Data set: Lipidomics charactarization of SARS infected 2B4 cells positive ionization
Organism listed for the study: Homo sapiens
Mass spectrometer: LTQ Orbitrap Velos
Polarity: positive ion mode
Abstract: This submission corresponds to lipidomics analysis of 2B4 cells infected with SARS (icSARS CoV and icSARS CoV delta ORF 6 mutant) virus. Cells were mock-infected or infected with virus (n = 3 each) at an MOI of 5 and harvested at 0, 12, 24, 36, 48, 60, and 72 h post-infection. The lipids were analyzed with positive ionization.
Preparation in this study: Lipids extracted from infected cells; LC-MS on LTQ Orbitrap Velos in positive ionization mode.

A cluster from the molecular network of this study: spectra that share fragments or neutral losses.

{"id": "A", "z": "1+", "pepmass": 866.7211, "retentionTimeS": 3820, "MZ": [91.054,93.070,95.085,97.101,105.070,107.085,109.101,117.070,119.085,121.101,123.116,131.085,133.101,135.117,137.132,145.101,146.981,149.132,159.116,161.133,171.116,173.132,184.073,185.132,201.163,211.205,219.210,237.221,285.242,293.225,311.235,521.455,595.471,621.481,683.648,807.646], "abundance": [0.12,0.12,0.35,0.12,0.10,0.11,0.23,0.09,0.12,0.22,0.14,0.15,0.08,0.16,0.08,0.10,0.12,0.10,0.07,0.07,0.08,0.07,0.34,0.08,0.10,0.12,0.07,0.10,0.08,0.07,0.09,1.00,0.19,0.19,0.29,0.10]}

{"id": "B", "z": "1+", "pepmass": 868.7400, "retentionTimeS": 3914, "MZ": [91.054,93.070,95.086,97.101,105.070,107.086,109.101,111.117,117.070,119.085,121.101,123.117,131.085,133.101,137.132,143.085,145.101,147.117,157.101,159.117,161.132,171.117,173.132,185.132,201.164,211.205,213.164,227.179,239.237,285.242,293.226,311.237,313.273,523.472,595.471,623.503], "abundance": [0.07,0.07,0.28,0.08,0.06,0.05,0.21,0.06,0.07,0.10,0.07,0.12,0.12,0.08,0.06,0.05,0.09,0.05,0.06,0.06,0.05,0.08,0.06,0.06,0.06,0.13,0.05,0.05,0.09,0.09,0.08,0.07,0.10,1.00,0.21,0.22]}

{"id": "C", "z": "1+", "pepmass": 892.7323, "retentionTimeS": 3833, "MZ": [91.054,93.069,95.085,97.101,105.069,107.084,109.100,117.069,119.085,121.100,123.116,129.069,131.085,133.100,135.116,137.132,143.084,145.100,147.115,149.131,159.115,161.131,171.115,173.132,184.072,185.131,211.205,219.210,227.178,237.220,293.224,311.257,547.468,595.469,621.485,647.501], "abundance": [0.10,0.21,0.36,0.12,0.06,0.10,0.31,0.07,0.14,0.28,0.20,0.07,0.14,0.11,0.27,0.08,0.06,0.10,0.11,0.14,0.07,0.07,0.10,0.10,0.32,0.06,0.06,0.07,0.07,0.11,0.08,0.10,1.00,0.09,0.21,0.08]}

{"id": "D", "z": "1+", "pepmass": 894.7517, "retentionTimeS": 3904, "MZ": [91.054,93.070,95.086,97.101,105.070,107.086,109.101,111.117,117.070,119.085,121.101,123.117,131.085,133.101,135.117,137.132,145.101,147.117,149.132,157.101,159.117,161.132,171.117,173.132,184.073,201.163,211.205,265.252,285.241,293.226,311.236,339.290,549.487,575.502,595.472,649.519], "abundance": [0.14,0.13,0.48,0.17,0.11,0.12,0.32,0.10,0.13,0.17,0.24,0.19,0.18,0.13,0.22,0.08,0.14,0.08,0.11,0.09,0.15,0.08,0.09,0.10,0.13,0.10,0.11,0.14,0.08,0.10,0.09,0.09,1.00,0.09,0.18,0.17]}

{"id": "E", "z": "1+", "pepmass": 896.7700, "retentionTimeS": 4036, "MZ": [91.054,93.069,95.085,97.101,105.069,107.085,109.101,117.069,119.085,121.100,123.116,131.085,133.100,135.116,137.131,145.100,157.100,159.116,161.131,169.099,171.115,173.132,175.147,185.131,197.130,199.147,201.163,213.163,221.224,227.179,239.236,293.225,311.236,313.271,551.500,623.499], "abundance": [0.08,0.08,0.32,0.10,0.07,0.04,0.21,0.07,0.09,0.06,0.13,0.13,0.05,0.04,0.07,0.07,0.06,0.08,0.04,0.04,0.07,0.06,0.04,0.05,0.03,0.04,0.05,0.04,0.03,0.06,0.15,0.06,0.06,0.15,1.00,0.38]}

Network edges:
E vs B: delta m/z 28.030, +C2H4
D vs B: delta m/z 26.012, +C2H2
B vs A: delta m/z 2.019, +H2
D vs C: delta m/z 2.019, +H2

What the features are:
E: Likely formula C57H98O6 ([M+NH4]+, ion C57H102NO6+). Class: Glycerolipids.
B: triacylglycerol; TG 52:6; C55H94O6; [M+NH4]+.
D: Level 3: TG 54:7 | C57H96O6 | [M+NH4]+.
A: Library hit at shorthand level: TG 52:7 | C55H92O6 | [M+NH4]+. Only the total of carbons and double bonds is known.
C: Level 3: TG 54:8 | C57H94O6 | [M+NH4]+. Sum composition; the individual chains are not resolved.
